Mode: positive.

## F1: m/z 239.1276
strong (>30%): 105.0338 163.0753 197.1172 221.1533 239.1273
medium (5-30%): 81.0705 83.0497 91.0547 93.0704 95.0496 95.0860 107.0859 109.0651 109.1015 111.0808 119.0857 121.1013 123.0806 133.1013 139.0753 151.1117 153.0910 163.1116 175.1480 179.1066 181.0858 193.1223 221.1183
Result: Ion C13H19O4+, likely [M+H]+ of C13H18O4; structure open. Likely class: Benzene and substituted derivatives. Confidence 0.95. It comes off at 7.5 min.
Annotated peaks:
239.1273 precursor
221.1183 C13H17O3+ (loss of H2O)
197.1172 C11H17O3+ (loss of C2H2O)
193.1223 C12H17O2+ (loss of CH2O2)
181.0858 C10H13O3+ (loss of C3H6O)
179.1066 C11H15O2+ (loss of C2H4O2)
163.1116 C11H15O+ (loss of C2H4O3)
163.0753 C10H11O2+ (loss of C3H8O2)
153.0910 C9H13O2+ (loss of C4H6O2)
151.1117 C10H15O+ (loss of C3H4O3)
139.0753 C8H11O2+
123.0806 C8H11O+
119.0857 C9H11+
111.0808 C7H11O+
109.1015 C8H13+
109.0651 C7H9O+
107.0859 C8H11+
105.0338 C7H5O+
95.0860 C7H11+
95.0496 C6H7O+
93.0704 C7H9+
91.0547 C7H7+
83.0497 C5H7O+
81.0705 C6H9+

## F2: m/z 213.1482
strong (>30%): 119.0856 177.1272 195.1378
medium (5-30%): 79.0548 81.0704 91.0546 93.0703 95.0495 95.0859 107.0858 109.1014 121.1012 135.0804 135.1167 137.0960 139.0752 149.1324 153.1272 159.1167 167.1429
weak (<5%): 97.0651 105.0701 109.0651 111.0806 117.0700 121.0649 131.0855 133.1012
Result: Ion formula C12H21O3+; adduct and structure open. Confidence 1.00. It comes off at 7.3 min.
Annotated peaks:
195.1378 C12H19O2+ (loss of H2O)
177.1272 C12H17O+ (loss of 2 H2O)
167.1429 C11H19O+ (loss of CH2O2)
159.1167 C12H15+ (loss of 3 H2O)
153.1272 C10H17O+ (loss of C2H4O2)
149.1324 C11H17+ (loss of CH2O2 + H2O)
139.0752 C8H11O2+ (loss of C4H10O)
137.0960 C9H13O+ (loss of C3H8O2)
135.1167 C10H15+ (loss of C2H6O3)
135.0804 C9H11O+ (loss of C3H10O2)
119.0856 C9H11+ (loss of C3H10O3)
109.1014 C8H13+
107.0858 C8H11+
97.0651 C6H9O+
95.0859 C7H11+
95.0495 C6H7O+
93.0703 C7H9+
91.0546 C7H7+
81.0704 C6H9+
79.0548 C6H7+

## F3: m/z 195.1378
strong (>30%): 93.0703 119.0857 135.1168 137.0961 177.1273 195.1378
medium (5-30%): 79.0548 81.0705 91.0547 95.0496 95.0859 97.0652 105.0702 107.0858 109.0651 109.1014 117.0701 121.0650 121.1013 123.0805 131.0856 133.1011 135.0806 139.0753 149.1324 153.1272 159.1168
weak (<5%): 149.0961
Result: Ion formula C12H19O2+; adduct and structure open. Confidence 1.00. It comes off at 7.3 min.
Annotated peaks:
195.1378 precursor
177.1273 C12H17O+ (loss of H2O)
159.1168 C12H15+ (loss of 2 H2O)
153.1272 C10H17O+ (loss of C2H2O)
149.1324 C11H17+ (loss of CH2O2)
149.0961 C10H13O+ (loss of C2H6O)
139.0753 C8H11O2+ (loss of C4H8)
137.0961 C9H13O+ (loss of C3H6O)
135.1168 C10H15+ (loss of C2H4O2)
135.0806 C9H11O+ (loss of C3H8O)
131.0856 C10H11+ (loss of C2H8O2)
123.0805 C8H11O+ (loss of C4H8O)
121.0650 C8H9O+ (loss of C4H10O)
119.0857 C9H11+ (loss of C3H8O2)
117.0701 C9H9+ (loss of C3H10O2)
109.1014 C8H13+ (loss of C4H6O2)
109.0651 C7H9O+ (loss of C5H10O)
107.0858 C8H11+ (loss of C4H8O2)
105.0702 C8H9+ (loss of C4H10O2)
97.0652 C6H9O+ (loss of C6H10O)
95.0859 C7H11+
95.0496 C6H7O+
93.0703 C7H9+
91.0547 C7H7+
81.0705 C6H9+
79.0548 C6H7+

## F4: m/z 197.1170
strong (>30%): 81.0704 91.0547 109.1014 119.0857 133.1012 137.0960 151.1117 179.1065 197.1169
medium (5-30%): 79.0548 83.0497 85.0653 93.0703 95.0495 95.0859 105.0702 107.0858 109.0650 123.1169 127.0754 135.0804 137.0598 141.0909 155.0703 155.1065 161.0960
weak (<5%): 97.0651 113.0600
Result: Ion formula C11H17O3+; adduct and structure open. Confidence 1.00. It comes off at 7.1 min.
Annotated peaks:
197.1169 precursor
179.1065 C11H15O2+ (loss of H2O)
161.0960 C11H13O+ (loss of 2 H2O)
155.1065 C9H15O2+ (loss of C2H2O)
155.0703 C8H11O3+ (loss of C3H6)
151.1117 C10H15O+ (loss of CH2O2)
141.0909 C8H13O2+ (loss of C3H4O)
137.0960 C9H13O+ (loss of C2H4O2)
137.0598 C8H9O2+ (loss of C3H8O)
135.0804 C9H11O+ (loss of C2H6O2)
127.0754 C7H11O2+ (loss of C4H6O)
123.1169 C9H15+ (loss of C2H2O3)
119.0857 C9H11+ (loss of C2H6O3)
113.0600 C6H9O2+ (loss of C5H8O)
109.1014 C8H13+ (loss of C3H4O3)
109.0650 C7H9O+ (loss of C4H8O2)
107.0858 C8H11+ (loss of C3H6O3)
105.0702 C8H9+ (loss of C3H8O3)
97.0651 C6H9O+
95.0859 C7H11+
95.0495 C6H7O+
93.0703 C7H9+
91.0547 C7H7+
85.0653 C5H9O+
83.0497 C5H7O+
81.0704 C6H9+
79.0548 C6H7+

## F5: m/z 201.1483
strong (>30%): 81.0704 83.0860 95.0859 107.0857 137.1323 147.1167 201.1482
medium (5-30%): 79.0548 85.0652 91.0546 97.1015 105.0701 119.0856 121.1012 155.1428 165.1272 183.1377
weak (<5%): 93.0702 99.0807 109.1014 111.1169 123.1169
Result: Ion C11H21O3+, likely [M+H]+ of C11H20O3; structure open. Confidence 0.89. It comes off at 7.3 min.
Annotated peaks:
201.1482 precursor
183.1377 C11H19O2+ (loss of H2O)
165.1272 C11H17O+ (loss of 2 H2O)
155.1428 C10H19O+ (loss of CH2O2)
147.1167 C11H15+ (loss of 3 H2O)
137.1323 C10H17+ (loss of CH2O2 + H2O)
119.0856 C9H11+ (loss of C2H10O3)
107.0857 C8H11+ (loss of C3H10O3)
105.0701 C8H9+ (loss of C3H12O3)
97.1015 C7H13+
95.0859 C7H11+
91.0546 C7H7+
85.0652 C5H9O+
83.0860 C6H11+
81.0704 C6H9+
79.0548 C6H7+
Chance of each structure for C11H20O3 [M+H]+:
9-acetyl pelargonic acid, CC(=O)CCCCCCCCC(=O)O: 27%
other: 73%

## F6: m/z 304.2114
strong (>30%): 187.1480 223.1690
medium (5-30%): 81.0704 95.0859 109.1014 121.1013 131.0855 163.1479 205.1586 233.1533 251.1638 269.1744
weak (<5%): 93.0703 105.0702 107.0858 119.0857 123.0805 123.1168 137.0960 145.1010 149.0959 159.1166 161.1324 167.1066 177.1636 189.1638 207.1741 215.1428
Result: Ion C15H30NO5+, likely [M+NH4]+ of C15H26O5; structure open. Confidence 0.99. It comes off at 7.4 min.
Annotated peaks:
269.1744 C15H25O4+ (loss of H2O + NH3)
251.1638 C15H23O3+ (loss of 2 H2O + NH3)
233.1533 C15H21O2+ (loss of H9NO3)
223.1690 C14H23O2+ (loss of CH7NO3)
205.1586 C14H21O+ (loss of CH9NO4)
187.1480 C14H19+
163.1479 C12H19+
145.1010 C11H13+
131.0855 C10H11+
109.1014 C8H13+
107.0858 C8H11+
95.0859 C7H11+
81.0704 C6H9+

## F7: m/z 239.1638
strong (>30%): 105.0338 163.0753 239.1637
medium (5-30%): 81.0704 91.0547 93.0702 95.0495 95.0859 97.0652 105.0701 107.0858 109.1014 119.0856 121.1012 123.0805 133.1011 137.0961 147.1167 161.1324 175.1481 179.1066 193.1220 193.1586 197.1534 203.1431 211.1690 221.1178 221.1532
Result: Ion formula C14H23O3+; adduct and structure open. Possibly formed in the source. Confidence 0.96. It comes off at 7.3 min.
Annotated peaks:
239.1637 precursor
221.1532 C14H21O2+ (loss of H2O)
211.1690 C13H23O2+ (loss of CO)
203.1431 C14H19O+ (loss of 2 H2O)
197.1534 C12H21O2+ (loss of C2H2O)
193.1586 C13H21O+ (loss of CH2O2)
193.1220 C12H17O2+ (loss of C2H6O)
179.1066 C11H15O2+ (loss of C3H8O)
175.1481 C13H19+ (loss of CH2O2 + H2O)
161.1324 C12H17+ (loss of C2H6O3)
147.1167 C11H15+ (loss of C3H8O3)
137.0961 C9H13O+
123.0805 C8H11O+
119.0856 C9H11+
109.1014 C8H13+
107.0858 C8H11+
105.0701 C8H9+
105.0338 C7H5O+
97.0652 C6H9O+
95.0859 C7H11+
95.0495 C6H7O+
93.0702 C7H9+
91.0547 C7H7+
81.0704 C6H9+

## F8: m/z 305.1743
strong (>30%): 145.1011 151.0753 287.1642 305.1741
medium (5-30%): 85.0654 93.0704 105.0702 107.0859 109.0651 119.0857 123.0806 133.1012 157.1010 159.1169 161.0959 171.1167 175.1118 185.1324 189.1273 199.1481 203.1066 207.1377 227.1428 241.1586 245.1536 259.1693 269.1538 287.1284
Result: Ion formula C18H25O4+; adduct and structure open. Confidence 1.00. It comes off at 7.1 min.
Annotated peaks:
305.1741 precursor
287.1642 C18H23O3+ (loss of H2O)
269.1538 C18H21O2+ (loss of 2 H2O)
259.1693 C17H23O2+ (loss of CH2O2)
245.1536 C16H21O2+ (loss of C2H4O2)
241.1586 C17H21O+ (loss of CH2O2 + H2O)
227.1428 C16H19O+ (loss of C2H6O3)
207.1377 C13H19O2+ (loss of C5H6O2)
203.1066 C13H15O2+
199.1481 C15H19+
189.1273 C13H17O+
185.1324 C14H17+
175.1118 C12H15O+
171.1167 C13H15+
161.0959 C11H13O+
159.1169 C12H15+
157.1010 C12H13+
151.0753 C9H11O2+
145.1011 C11H13+
123.0806 C8H11O+
119.0857 C9H11+
109.0651 C7H9O+
107.0859 C8H11+
105.0702 C8H9+
93.0704 C7H9+
85.0654 C5H9O+

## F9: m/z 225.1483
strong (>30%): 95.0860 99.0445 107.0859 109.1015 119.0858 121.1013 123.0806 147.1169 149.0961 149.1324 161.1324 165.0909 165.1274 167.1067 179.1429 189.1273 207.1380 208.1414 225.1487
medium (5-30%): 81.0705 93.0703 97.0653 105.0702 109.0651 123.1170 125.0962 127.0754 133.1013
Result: Ion C13H21O3+, likely [M+H]+ of C13H20O3; structure open. Confidence 0.86. It comes off at 7.1 min.
Annotated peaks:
225.1487 precursor
207.1380 C13H19O2+ (loss of H2O)
189.1273 C13H17O+ (loss of 2 H2O)
179.1429 C12H19O+ (loss of CH2O2)
167.1067 C10H15O2+ (loss of C3H6O)
165.1274 C11H17O+ (loss of C2H4O2)
165.0909 C10H13O2+ (loss of C3H8O)
161.1324 C12H17+ (loss of CH2O2 + H2O)
149.1324 C11H17+ (loss of C2H4O3)
149.0961 C10H13O+ (loss of C3H8O2)
147.1169 C11H15+ (loss of C2H6O3)
127.0754 C7H11O2+ (loss of C6H10O)
125.0962 C8H13O+
123.1170 C9H15+
123.0806 C8H11O+
119.0858 C9H11+
109.1015 C8H13+
109.0651 C7H9O+
107.0859 C8H11+
105.0702 C8H9+
99.0445 C5H7O2+
97.0653 C6H9O+
95.0860 C7H11+
93.0703 C7H9+
81.0705 C6H9+

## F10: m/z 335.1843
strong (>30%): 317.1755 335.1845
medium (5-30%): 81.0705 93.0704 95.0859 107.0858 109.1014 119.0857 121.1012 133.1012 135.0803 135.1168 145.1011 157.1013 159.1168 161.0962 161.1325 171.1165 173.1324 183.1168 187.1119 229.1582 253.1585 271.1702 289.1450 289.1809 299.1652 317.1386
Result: Ion formula C19H27O5+; adduct and structure open. Confidence 1.00. It comes off at 7.2 min.
Annotated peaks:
335.1845 precursor
317.1755 C19H25O4+ (loss of H2O)
299.1652 C19H23O3+ (loss of 2 H2O)
289.1809 C18H25O3+ (loss of CH2O2)
289.1450 C17H21O4+ (loss of C2H6O)
271.1702 C18H23O2+ (loss of CH2O2 + H2O)
253.1585 C18H21O+ (loss of CH6O4)
187.1119 C13H15O+
183.1168 C14H15+
173.1324 C13H17+
171.1165 C13H15+
161.1325 C12H17+
161.0962 C11H13O+
159.1168 C12H15+
157.1013 C12H13+
145.1011 C11H13+
135.1168 C10H15+
135.0803 C9H11O+
119.0857 C9H11+
109.1014 C8H13+
107.0858 C8H11+
95.0859 C7H11+
93.0704 C7H9+
81.0705 C6H9+

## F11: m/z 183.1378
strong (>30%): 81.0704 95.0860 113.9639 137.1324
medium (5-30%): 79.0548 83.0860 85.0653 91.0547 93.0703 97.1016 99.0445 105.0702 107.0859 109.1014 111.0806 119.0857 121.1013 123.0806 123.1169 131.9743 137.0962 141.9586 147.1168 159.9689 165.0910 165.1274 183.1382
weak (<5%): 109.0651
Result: Ion formula C11H19O2+; adduct and structure open. Confidence 1.00. It comes off at 7.4 min.
Annotated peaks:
183.1382 precursor
165.1274 C11H17O+ (loss of H2O)
147.1168 C11H15+ (loss of 2 H2O)
137.1324 C10H17+ (loss of CH2O2)
137.0962 C9H13O+ (loss of C2H6O)
123.1169 C9H15+ (loss of C2H4O2)
123.0806 C8H11O+ (loss of C3H8O)
119.0857 C9H11+ (loss of C2H8O2)
111.0806 C7H11O+ (loss of C4H8O)
109.1014 C8H13+ (loss of C3H6O2)
109.0651 C7H9O+ (loss of C4H10O)
107.0859 C8H11+ (loss of C3H8O2)
105.0702 C8H9+ (loss of C3H10O2)
99.0445 C5H7O2+ (loss of C6H12)
97.1016 C7H13+ (loss of C4H6O2)
95.0860 C7H11+ (loss of C4H8O2)
93.0703 C7H9+ (loss of C4H10O2)
91.0547 C7H7+ (loss of C4H12O2)
85.0653 C5H9O+ (loss of C6H10O)
83.0860 C6H11+
81.0704 C6H9+
79.0548 C6H7+

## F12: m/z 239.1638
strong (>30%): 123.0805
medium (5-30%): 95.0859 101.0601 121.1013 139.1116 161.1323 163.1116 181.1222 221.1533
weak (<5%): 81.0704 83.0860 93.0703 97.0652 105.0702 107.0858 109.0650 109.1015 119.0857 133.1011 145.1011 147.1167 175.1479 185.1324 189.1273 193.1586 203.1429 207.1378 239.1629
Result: Ion formula C14H23O3+; adduct and structure open. Confidence 0.97. It comes off at 7.1 min.
Annotated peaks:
239.1629 precursor
221.1533 C14H21O2+ (loss of H2O)
203.1429 C14H19O+ (loss of 2 H2O)
181.1222 C11H17O2+ (loss of C3H6O)
175.1479 C13H19+ (loss of CH2O2 + H2O)
163.1116 C11H15O+ (loss of C3H8O2)
161.1323 C12H17+ (loss of C2H6O3)
139.1116 C9H15O+
123.0805 C8H11O+
101.0601 C5H9O2+
95.0859 C7H11+

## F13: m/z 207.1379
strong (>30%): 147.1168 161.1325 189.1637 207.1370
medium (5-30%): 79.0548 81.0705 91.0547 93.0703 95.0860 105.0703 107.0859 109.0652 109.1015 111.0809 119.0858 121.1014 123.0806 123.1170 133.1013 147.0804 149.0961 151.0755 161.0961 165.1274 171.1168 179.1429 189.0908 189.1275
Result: Ion formula C13H19O2+; adduct and structure open. Confidence 1.00. It comes off at 7.5 min.
Annotated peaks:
207.1370 precursor
189.1275 C13H17O+ (loss of H2O)
179.1429 C12H19O+ (loss of CO)
171.1168 C13H15+ (loss of 2 H2O)
165.1274 C11H17O+ (loss of C2H2O)
161.1325 C12H17+ (loss of CH2O2)
161.0961 C11H13O+ (loss of C2H6O)
151.0755 C9H11O2+ (loss of C4H8)
149.0961 C10H13O+ (loss of C3H6O)
147.1168 C11H15+ (loss of C2H4O2)
147.0804 C10H11O+ (loss of C3H8O)
123.1170 C9H15+ (loss of C4H4O2)
123.0806 C8H11O+ (loss of C5H8O)
119.0858 C9H11+ (loss of C4H8O2)
111.0809 C7H11O+ (loss of C6H8O)
109.1015 C8H13+ (loss of C5H6O2)
109.0652 C7H9O+ (loss of C6H10O)
107.0859 C8H11+
105.0703 C8H9+
95.0860 C7H11+
93.0703 C7H9+
91.0547 C7H7+
81.0705 C6H9+
79.0548 C6H7+

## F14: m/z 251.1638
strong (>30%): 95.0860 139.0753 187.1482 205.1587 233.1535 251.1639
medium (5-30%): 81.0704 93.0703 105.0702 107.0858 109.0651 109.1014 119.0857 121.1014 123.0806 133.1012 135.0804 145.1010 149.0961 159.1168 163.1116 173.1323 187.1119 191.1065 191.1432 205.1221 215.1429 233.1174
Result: Ion formula C15H23O3+; adduct and structure open. Confidence 1.00. It comes off at 7.2 min.
Annotated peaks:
251.1639 precursor
233.1535 C15H21O2+ (loss of H2O)
215.1429 C15H19O+ (loss of 2 H2O)
205.1587 C14H21O+ (loss of CH2O2)
205.1221 C13H17O2+ (loss of C2H6O)
191.1432 C13H19O+ (loss of C2H4O2)
191.1065 C12H15O2+ (loss of C3H8O)
187.1482 C14H19+ (loss of CH2O2 + H2O)
187.1119 C13H15O+ (loss of C2H8O2)
173.1323 C13H17+ (loss of C2H6O3)
163.1116 C11H15O+ (loss of C4H8O2)
159.1168 C12H15+ (loss of C3H8O3)
149.0961 C10H13O+
145.1010 C11H13+
139.0753 C8H11O2+
135.0804 C9H11O+
123.0806 C8H11O+
119.0857 C9H11+
109.1014 C8H13+
109.0651 C7H9O+
107.0858 C8H11+
105.0702 C8H9+
95.0860 C7H11+
93.0703 C7H9+
81.0704 C6H9+

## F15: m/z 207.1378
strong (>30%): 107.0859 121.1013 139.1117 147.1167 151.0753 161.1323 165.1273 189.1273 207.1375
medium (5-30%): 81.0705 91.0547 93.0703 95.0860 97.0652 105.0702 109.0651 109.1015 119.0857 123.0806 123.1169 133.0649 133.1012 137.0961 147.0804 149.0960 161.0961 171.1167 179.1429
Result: Ion formula C13H19O2+; adduct and structure open. Confidence 1.00. It comes off at 7.2 min.
Annotated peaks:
207.1375 precursor
189.1273 C13H17O+ (loss of H2O)
179.1429 C12H19O+ (loss of CO)
171.1167 C13H15+ (loss of 2 H2O)
165.1273 C11H17O+ (loss of C2H2O)
161.1323 C12H17+ (loss of CH2O2)
161.0961 C11H13O+ (loss of C2H6O)
151.0753 C9H11O2+ (loss of C4H8)
149.0960 C10H13O+ (loss of C3H6O)
147.1167 C11H15+ (loss of C2H4O2)
147.0804 C10H11O+ (loss of C3H8O)
139.1117 C9H15O+ (loss of C4H4O)
137.0961 C9H13O+ (loss of C4H6O)
133.0649 C9H9O+ (loss of C4H10O)
123.1169 C9H15+ (loss of C4H4O2)
123.0806 C8H11O+ (loss of C5H8O)
119.0857 C9H11+ (loss of C4H8O2)
109.1015 C8H13+ (loss of C5H6O2)
109.0651 C7H9O+ (loss of C6H10O)
107.0859 C8H11+
105.0702 C8H9+
97.0652 C6H9O+
95.0860 C7H11+
93.0703 C7H9+
91.0547 C7H7+
81.0705 C6H9+

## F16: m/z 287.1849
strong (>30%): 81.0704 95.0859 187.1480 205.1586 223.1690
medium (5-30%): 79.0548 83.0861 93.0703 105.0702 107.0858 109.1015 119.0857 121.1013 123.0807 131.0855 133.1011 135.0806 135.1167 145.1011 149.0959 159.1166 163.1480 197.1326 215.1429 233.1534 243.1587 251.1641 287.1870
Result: Ion C15H27O5+, likely [M+H]+ of C15H26O5; structure open. Confidence 0.99. It comes off at 7.3 min.
Annotated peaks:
287.1870 precursor
251.1641 C15H23O3+ (loss of 2 H2O)
243.1587 C13H23O4+ (loss of C2H4O)
233.1534 C15H21O2+ (loss of 3 H2O)
223.1690 C14H23O2+ (loss of CH2O2 + H2O)
215.1429 C15H19O+ (loss of H8O4)
205.1586 C14H21O+ (loss of CH6O4)
197.1326 C15H17+ (loss of H10O5)
187.1480 C14H19+
163.1480 C12H19+
159.1166 C12H15+
149.0959 C10H13O+
145.1011 C11H13+
135.1167 C10H15+
135.0806 C9H11O+
131.0855 C10H11+
123.0807 C8H11O+
119.0857 C9H11+
109.1015 C8H13+
107.0858 C8H11+
105.0702 C8H9+
95.0859 C7H11+
93.0703 C7H9+
83.0861 C6H11+
81.0704 C6H9+
79.0548 C6H7+

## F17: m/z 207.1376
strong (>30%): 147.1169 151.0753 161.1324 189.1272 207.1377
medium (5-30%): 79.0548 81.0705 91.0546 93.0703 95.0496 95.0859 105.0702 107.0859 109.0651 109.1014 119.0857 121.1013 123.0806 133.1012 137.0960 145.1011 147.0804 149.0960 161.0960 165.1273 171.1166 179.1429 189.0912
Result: Ion formula C13H19O2+; adduct and structure open. Confidence 1.00. It comes off at 7.4 min.
Annotated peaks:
207.1377 precursor
189.1272 C13H17O+ (loss of H2O)
179.1429 C12H19O+ (loss of CO)
171.1166 C13H15+ (loss of 2 H2O)
165.1273 C11H17O+ (loss of C2H2O)
161.1324 C12H17+ (loss of CH2O2)
161.0960 C11H13O+ (loss of C2H6O)
151.0753 C9H11O2+ (loss of C4H8)
149.0960 C10H13O+ (loss of C3H6O)
147.1169 C11H15+ (loss of C2H4O2)
147.0804 C10H11O+ (loss of C3H8O)
145.1011 C11H13+ (loss of C2H6O2)
137.0960 C9H13O+ (loss of C4H6O)
123.0806 C8H11O+ (loss of C5H8O)
119.0857 C9H11+ (loss of C4H8O2)
109.1014 C8H13+ (loss of C5H6O2)
109.0651 C7H9O+ (loss of C6H10O)
107.0859 C8H11+
105.0702 C8H9+
95.0859 C7H11+
95.0496 C6H7O+
93.0703 C7H9+
91.0546 C7H7+
81.0705 C6H9+
79.0548 C6H7+

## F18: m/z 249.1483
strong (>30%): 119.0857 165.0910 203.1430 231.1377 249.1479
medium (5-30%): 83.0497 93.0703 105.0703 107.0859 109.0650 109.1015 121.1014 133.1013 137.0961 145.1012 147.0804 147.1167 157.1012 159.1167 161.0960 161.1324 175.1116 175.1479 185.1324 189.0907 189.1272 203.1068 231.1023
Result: Ion C15H21O3+, likely [M+H]+ of C15H20O3; structure open. Confidence 0.79. It comes off at 7.5 min.
Annotated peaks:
249.1479 precursor
231.1377 C15H19O2+ (loss of H2O)
203.1430 C14H19O+ (loss of CH2O2)
203.1068 C13H15O2+ (loss of C2H6O)
189.1272 C13H17O+ (loss of C2H4O2)
189.0907 C12H13O2+ (loss of C3H8O)
185.1324 C14H17+ (loss of CH2O2 + H2O)
175.1479 C13H19+ (loss of C2H2O3)
175.1116 C12H15O+ (loss of C3H6O2)
165.0910 C10H13O2+ (loss of C5H8O)
161.1324 C12H17+ (loss of C3H4O3)
161.0960 C11H13O+ (loss of C4H8O2)
159.1167 C12H15+ (loss of C3H6O3)
157.1012 C12H13+ (loss of C3H8O3)
147.1167 C11H15+
147.0804 C10H11O+
145.1012 C11H13+
137.0961 C9H13O+
119.0857 C9H11+
109.1015 C8H13+
109.0650 C7H9O+
107.0859 C8H11+
105.0703 C8H9+
93.0703 C7H9+
83.0497 C5H7O+

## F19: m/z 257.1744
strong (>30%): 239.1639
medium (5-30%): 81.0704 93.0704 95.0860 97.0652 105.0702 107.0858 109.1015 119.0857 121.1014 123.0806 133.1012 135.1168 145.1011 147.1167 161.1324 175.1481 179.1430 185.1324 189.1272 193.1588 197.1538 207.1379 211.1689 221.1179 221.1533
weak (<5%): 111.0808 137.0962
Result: Ion C14H25O4+, likely [M+H]+ of C14H24O4; structure open. Confidence 0.88. It comes off at 7.2 min.
Annotated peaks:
239.1639 C14H23O3+ (loss of H2O)
221.1533 C14H21O2+ (loss of 2 H2O)
211.1689 C13H23O2+ (loss of CH2O2)
207.1379 C13H19O2+ (loss of CH6O2)
197.1538 C12H21O2+ (loss of C2H4O2)
193.1588 C13H21O+ (loss of CH2O2 + H2O)
189.1272 C13H17O+ (loss of CH8O3)
185.1324 C14H17+ (loss of H8O4)
179.1430 C12H19O+ (loss of C2H6O3)
175.1481 C13H19+ (loss of CH6O4)
161.1324 C12H17+ (loss of C2H8O4)
147.1167 C11H15+
145.1011 C11H13+
137.0962 C9H13O+
135.1168 C10H15+
123.0806 C8H11O+
119.0857 C9H11+
111.0808 C7H11O+
109.1015 C8H13+
107.0858 C8H11+
105.0702 C8H9+
97.0652 C6H9O+
95.0860 C7H11+
93.0704 C7H9+
81.0704 C6H9+

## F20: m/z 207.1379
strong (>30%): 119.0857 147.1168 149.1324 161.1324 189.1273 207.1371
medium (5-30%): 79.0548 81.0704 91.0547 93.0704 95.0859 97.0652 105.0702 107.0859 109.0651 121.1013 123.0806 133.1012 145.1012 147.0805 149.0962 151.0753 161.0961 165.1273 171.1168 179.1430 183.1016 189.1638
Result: Ion formula C13H19O2+; adduct and structure open. Confidence 1.00. It comes off at 7.3 min.
Annotated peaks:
207.1371 precursor
189.1273 C13H17O+ (loss of H2O)
179.1430 C12H19O+ (loss of CO)
171.1168 C13H15+ (loss of 2 H2O)
165.1273 C11H17O+ (loss of C2H2O)
161.1324 C12H17+ (loss of CH2O2)
161.0961 C11H13O+ (loss of C2H6O)
151.0753 C9H11O2+ (loss of C4H8)
149.1324 C11H17+ (loss of C2H2O2)
149.0962 C10H13O+ (loss of C3H6O)
147.1168 C11H15+ (loss of C2H4O2)
147.0805 C10H11O+ (loss of C3H8O)
145.1012 C11H13+ (loss of C2H6O2)
123.0806 C8H11O+ (loss of C5H8O)
119.0857 C9H11+ (loss of C4H8O2)
109.0651 C7H9O+ (loss of C6H10O)
107.0859 C8H11+
105.0702 C8H9+
97.0652 C6H9O+
95.0859 C7H11+
93.0704 C7H9+
91.0547 C7H7+
81.0704 C6H9+
79.0548 C6H7+

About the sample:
Source given for the study: environmental samples
Acquired on: Q Exactive
Study design: Twenty-five common xenobiotics were spiked at several amounts into coastal seawater and stored at pH 2 or pH 7 for 20 h. Samples were then extracted on PPL resin to test extraction efficiency and possible hydrolytic degradation.
Storage ph: 7
Setting: coastal seawater pier
Dose: 0 ng
Material: seawater extracted on PPL resin
Time: 20 h
Treatment: xenobiotic mix spike
Title: Ocean Xenobiotoc PPL Extraction Efficiency Experiment
